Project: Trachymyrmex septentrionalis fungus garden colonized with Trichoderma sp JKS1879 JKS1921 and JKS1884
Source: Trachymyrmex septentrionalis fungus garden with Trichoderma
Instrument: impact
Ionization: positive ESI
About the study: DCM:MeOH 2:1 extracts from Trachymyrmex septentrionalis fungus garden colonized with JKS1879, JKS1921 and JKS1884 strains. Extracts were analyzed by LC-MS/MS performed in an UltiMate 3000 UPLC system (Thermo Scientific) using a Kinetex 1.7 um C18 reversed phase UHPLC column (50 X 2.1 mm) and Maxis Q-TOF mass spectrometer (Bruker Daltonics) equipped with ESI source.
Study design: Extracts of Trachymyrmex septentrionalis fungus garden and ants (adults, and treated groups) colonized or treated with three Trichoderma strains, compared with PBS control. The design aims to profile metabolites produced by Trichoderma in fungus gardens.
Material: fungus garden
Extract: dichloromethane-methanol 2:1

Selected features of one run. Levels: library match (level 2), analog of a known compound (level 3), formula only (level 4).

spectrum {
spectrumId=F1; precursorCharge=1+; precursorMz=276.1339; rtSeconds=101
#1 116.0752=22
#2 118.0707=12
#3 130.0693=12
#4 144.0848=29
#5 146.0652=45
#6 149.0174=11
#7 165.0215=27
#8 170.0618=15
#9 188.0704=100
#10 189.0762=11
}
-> Ion C14H18N3O3+, likely [M+H]+ of C14H17N3O3; structure open. Likely class: Carboxylic acids and derivatives.
Peak formulas, by exact mass: 188.0704 C11H10NO2+ loss of C3H8N2O; 170.0618 C11H8NO+ loss of C3H10N2O2
Ranked candidates for C14H17N3O3 [M+H]+: Alanyl-tryptophan, CC(N)C(=O)NC(Cc1c[nH]c2ccccc12)C(=O)O: 0.38; other: 0.62

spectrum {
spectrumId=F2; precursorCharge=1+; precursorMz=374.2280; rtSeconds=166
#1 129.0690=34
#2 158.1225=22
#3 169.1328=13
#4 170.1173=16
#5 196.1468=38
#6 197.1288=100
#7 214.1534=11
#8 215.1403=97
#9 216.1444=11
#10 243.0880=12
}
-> Ion C17H32N3O6+, likely [M+H]+ of C17H31N3O6; structure open.
Peak formulas, by exact mass: 243.0880 C11H15O6+ loss of C6H17N3; 215.1403 C10H19N2O3+ loss of C7H13NO3; 197.1288 C10H17N2O2+ loss of C7H15NO4; 170.1173 C9H16NO2+

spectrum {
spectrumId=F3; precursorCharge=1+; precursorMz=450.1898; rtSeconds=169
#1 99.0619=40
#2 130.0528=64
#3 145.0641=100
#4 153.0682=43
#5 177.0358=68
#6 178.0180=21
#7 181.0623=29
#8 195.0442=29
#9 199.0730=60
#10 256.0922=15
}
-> Ion C18H32N3O8S+, likely [M+H]+ of C18H31N3O8S; structure open.
Peak formulas, by exact mass: 199.0730 C8H11N2O4+; 181.0623 C8H9N2O3+; 178.0180 C5H8NO4S+; 145.0641 C8H7N3+•; 130.0528 C8H6N2+•

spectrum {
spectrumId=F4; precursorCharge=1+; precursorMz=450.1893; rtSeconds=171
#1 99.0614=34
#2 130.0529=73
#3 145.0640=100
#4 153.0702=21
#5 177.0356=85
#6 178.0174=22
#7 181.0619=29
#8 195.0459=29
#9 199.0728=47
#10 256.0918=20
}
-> Ion C18H32N3O8S+, likely [M+H]+ of C18H31N3O8S; structure open.
Peak formulas, by exact mass: 199.0728 C8H11N2O4+; 181.0619 C8H9N2O3+; 178.0174 C5H8NO4S+; 145.0640 C8H7N3+•; 130.0529 C8H6N2+•

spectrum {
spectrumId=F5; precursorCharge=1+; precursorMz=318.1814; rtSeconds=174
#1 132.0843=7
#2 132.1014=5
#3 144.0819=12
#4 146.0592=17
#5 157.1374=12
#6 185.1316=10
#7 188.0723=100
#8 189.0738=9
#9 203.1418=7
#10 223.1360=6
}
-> Ion C17H24N3O3+, likely [M+H]+ of C17H23N3O3; structure open.
Peak formulas, by exact mass: 188.0723 C11H10NO2+ loss of C6H14N2O; 144.0819 C10H10N+ loss of C7H14N2O3; 132.1014 C6H14NO2+ loss of C11H10N2O

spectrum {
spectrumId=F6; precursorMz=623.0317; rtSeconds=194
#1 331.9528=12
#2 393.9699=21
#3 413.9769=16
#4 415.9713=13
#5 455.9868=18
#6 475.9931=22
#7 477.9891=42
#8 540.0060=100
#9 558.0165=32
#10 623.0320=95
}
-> No annotation.

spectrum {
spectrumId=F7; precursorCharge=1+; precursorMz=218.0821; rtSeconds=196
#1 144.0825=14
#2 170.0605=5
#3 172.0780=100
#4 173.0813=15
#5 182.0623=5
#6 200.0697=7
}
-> Ion C12H12NO3+, likely [M+H]+ of C12H11NO3; structure open.
Peak formulas, by exact mass: 182.0623 C12H8NO+ loss of 2 H2O; 172.0780 C11H10NO+ loss of CH2O2; 170.0605 C11H8NO+ loss of CH4O2; 144.0825 C10H10N+ loss of C2H2O3

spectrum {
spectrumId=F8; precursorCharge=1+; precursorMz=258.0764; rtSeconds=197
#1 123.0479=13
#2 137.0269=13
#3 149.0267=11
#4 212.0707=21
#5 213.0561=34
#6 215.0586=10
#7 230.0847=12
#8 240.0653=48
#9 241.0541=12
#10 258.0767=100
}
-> Ion C14H12NO4+, likely [M+H]+ of C14H11NO4; structure open.
Peak formulas, by exact mass: 258.0767 C14H12NO4+ precursor; 240.0653 C14H10NO3+ loss of H2O; 213.0561 C13H9O3+ loss of CH3NO; 212.0707 C13H10NO2+ loss of CH2O2
Ranked candidates for C14H11NO4 [M+H]+: Clitocybin A, O=C1c2cc(O)cc(O)c2CN1c1ccc(O)cc1: 0.15; other: 0.85

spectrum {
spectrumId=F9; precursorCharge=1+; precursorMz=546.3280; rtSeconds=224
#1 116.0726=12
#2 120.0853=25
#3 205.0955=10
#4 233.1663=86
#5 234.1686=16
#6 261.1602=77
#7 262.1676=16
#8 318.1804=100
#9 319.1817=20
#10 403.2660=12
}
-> Ion C28H44N5O6+, likely [M+H]+ of C28H43N5O6; structure open.
Peak formulas, by exact mass: 403.2660 C26H33N3O+•; 261.1602 C15H21N2O2+; 233.1663 C14H21N2O+

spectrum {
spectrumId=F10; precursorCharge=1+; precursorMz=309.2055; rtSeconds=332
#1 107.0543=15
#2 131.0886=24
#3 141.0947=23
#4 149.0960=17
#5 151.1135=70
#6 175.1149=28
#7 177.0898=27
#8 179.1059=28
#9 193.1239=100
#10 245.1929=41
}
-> The ion is C18H29O4+.
Peak formulas, by exact mass: 245.1929 C17H25O+ loss of CH2O2 + H2O; 193.1239 C12H17O2+ loss of C6H12O2; 151.1135 C10H15O+ loss of C8H14O3; 149.0960 C10H13O+ loss of C8H16O3

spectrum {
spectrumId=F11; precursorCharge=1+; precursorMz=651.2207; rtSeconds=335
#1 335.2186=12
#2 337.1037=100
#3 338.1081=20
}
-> The ion is C36H36NaO10+.

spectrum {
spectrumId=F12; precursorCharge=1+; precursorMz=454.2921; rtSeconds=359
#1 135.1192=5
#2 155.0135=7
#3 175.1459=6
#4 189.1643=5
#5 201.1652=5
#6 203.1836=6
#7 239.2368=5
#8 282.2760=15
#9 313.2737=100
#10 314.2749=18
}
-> lysophosphatidylethanolamine; LPE 16:0; C21H44NO7P; [M+H]+.
Peak formulas, by exact mass: 313.2737 C19H37O3+ loss of C2H8NO4P; 239.2368 C16H31O+; 201.1652 C15H21+; 189.1643 C14H21+

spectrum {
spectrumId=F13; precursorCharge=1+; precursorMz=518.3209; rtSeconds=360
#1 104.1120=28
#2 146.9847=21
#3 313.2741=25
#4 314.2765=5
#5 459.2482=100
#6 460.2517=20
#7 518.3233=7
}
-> [M+Na]+ of C24H50NO7P. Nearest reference: LPC 16:0; the fit is partial.
Peak formulas, by exact mass: 518.3233 C24H50NNaO7P+ precursor; 459.2482 C21H41NaO7P+ loss of C3H9N; 313.2741 C19H37O3+; 146.9847 C4H4O4P+

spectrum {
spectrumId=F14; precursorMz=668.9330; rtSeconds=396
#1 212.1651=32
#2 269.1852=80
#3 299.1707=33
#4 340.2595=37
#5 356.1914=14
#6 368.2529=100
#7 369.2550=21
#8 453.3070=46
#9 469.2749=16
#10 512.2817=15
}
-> Not annotated.

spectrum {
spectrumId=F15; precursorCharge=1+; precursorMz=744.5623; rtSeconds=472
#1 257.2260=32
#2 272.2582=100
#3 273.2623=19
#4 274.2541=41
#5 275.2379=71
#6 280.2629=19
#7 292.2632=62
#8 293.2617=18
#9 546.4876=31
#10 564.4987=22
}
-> Lipid HexCer 35:2;O4 (C41H77NO10, [M+H]+); chains and positions are not fixed.
Peak formulas, by exact mass: 564.4987 C35H66NO4+ loss of C6H12O6; 292.2632 C19H34NO+; 280.2629 C18H34NO+; 275.2379 C19H31O+; 274.2541 C19H32N+; 272.2582 C16H34NO2+; 257.2260 C19H29+

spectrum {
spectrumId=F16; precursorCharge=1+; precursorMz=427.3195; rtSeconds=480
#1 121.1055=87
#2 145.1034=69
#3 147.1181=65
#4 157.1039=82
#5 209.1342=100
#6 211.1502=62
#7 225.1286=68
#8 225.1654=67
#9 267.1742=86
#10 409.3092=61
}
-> The ion is C28H43O3+.
Peak formulas, by exact mass: 409.3092 C28H41O2+ loss of H2O; 267.1742 C19H23O+ loss of C9H20O2; 225.1654 C17H21+; 225.1286 C16H17O+; 211.1502 C16H19+; 209.1342 C16H17+; 147.1181 C11H15+

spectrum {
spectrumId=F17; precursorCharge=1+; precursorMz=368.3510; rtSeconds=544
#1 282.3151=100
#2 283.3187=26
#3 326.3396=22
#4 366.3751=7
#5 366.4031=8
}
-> The ion is C23H46NO2+.
Peak formulas, by exact mass: 282.3151 C19H40N+ loss of C4H6O2

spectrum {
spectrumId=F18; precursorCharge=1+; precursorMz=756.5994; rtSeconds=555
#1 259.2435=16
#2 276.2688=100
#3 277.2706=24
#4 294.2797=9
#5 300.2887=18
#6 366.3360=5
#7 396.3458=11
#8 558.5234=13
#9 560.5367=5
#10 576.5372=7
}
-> Ion C43H82NO9+, likely [M+H]+ of C43H81NO9; structure open.
Peak formulas, by exact mass: 576.5372 C37H70NO3+ loss of C6H12O6; 366.3360 C23H44NO2+; 294.2797 C19H36NO+; 276.2688 C19H34N+; 259.2435 C19H31+

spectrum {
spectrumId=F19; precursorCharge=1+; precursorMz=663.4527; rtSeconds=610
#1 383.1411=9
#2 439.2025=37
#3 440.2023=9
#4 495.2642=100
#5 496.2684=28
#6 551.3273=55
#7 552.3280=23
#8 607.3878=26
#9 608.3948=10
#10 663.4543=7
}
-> Tris(2,4-di-tert-butylphenyl)phosphate, C42H63O4P, [M+H]+, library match (level 2). SMILES P(=O)(Oc1ccc(C(C)(C)C)cc1C(C)(C)C)(Oc1ccc(C(C)(C)C)cc1C(C)(C)C)Oc1ccc(C(C)(C)C)cc1C(C)(C)C.
Peak formulas, by exact mass: 663.4543 C42H64O4P+ precursor; 551.3273 C34H48O4P+ loss of C8H16; 439.2025 C26H32O4P+; 383.1411 C22H24O4P+

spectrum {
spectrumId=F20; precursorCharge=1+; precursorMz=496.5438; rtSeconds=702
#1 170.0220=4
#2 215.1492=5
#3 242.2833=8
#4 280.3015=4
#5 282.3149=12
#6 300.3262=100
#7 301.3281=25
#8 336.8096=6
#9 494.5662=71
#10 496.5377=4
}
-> The ion is C33H70NO+.
Peak formulas, by exact mass: 300.3262 C19H42NO+ loss of C14H28; 282.3149 C19H40N+
